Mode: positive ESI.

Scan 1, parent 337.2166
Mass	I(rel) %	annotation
81.034	5.2	C5H5O+
105.070	4.3	C8H9+
107.050	26.8	C7H7O+
107.086	4.2	C8H11+
119.086	5.1	C9H11+
123.044	100.0	C7H7O2+
125.060	4.6	C7H9O2+
145.101	13.0	C11H13+
157.102	10.6	C12H13+
159.117	6.8	C12H15+
161.133	6.6	C12H17+
171.117	26.8	C13H15+
185.133	6.2	C14H17+
187.149	30.6	C14H19+
195.117	5.2	C15H15+
203.143	18.9	C14H19O+
209.133	5.6	C16H17+
211.149	4.4	C16H19+
213.164	16.3	C16H21+
223.149	4.1	C17H19+
235.149	5.8	C18H19+
237.165	7.1	C18H21+
255.175	8.4	C18H23O+ (C5H6O lost)
277.196	7.4	C21H25+ (C2H4O2 lost)
293.189	4.1
295.170	9.1	C20H23O2+ (C3H6 lost)
319.207	15.5	C23H27O+ (H2O lost)
337.217	65.5	C23H29O2+ (precursor)
Identity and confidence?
Ion formula C23H29O2+; adduct and structure open. tR 4.0 min.

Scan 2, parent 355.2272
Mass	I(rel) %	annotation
81.034	25.6	C5H5O+
81.071	10.8	C6H9+
93.070	10.0	C7H9+
95.050	10.6	C6H7O+
95.086	10.8	C7H11+
105.070	11.4	C8H9+
107.086	12.7	C8H11+
119.086	14.3	C9H11+
121.101	10.3	C9H13+
133.065	11.0	C9H9O+
133.101	14.4	C10H13+
135.081	11.0	C9H11O+
145.101	16.8	C11H13+
147.117	10.3	C11H15+
157.101	22.4	C12H13+
159.117	16.1	C12H15+
161.133	16.7	C12H17+
171.117	27.2	C13H15+
187.148	14.3	C14H19+
203.107	13.4	C13H15O2+
213.164	15.7	C16H21+
217.086	12.3	C13H13O3+
273.185	27.6	C18H25O2+ (C5H6O lost)
285.149	23.8	C18H21O3+ (C5H10 lost)
295.206	11.8	C21H27O+ (C2H4O2 lost)
299.165	13.9	C19H23O3+ (C4H8 lost)
337.216	18.6	C23H29O2+ (H2O lost)
355.227	100.0	C23H31O3+ (precursor)
Best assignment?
Ion formula C23H31O3+; adduct and structure open. tR 4.0 min.

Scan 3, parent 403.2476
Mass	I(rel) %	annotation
69.071	14.0	C5H9+
81.071	22.1	C6H9+
83.086	11.9	C6H11+
85.066	12.1	C5H9O+
95.086	13.6	C7H11+
107.086	19.6	C8H11+
119.086	10.5	C9H11+
121.102	10.7	C9H13+
131.086	13.7	C10H11+
145.101	12.7	C11H13+
159.117	12.9	C12H15+
169.102	12.7	C13H13+
185.096	11.0	C13H13O+
197.133	9.7	C15H17+
201.127	10.9	C14H17O+
207.118	11.6	C16H15+
211.148	13.0	C16H19+
225.128	11.7	C16H17O+
251.143	16.2
269.153	9.7	C18H21O2+
283.170	18.2	C19H23O2+
321.223	18.7	C23H29O+ (CH6O4 lost)
331.205	20.2
339.233	25.3	C23H31O2+ (CH2O2 + H2O lost)
349.217	63.0	C24H29O2+ (3 H2O lost)
367.227	76.5	C24H31O3+ (2 H2O lost)
385.238	88.0	C24H33O4+ (H2O lost)
403.251	100.0	C24H35O5+ (precursor)
What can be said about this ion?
Ion formula C24H35O5+; adduct and structure open. tR 4.0 min.

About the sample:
Sample origin: Homo sapiens
Acquired on: Q Exactive
Extract: methanol-water (1:1)
Material: feces
Method: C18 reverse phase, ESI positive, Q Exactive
Treatment: anti-inflammatory diet
Time: visit T2
Clinical group: rheumatoid arthritis
Study: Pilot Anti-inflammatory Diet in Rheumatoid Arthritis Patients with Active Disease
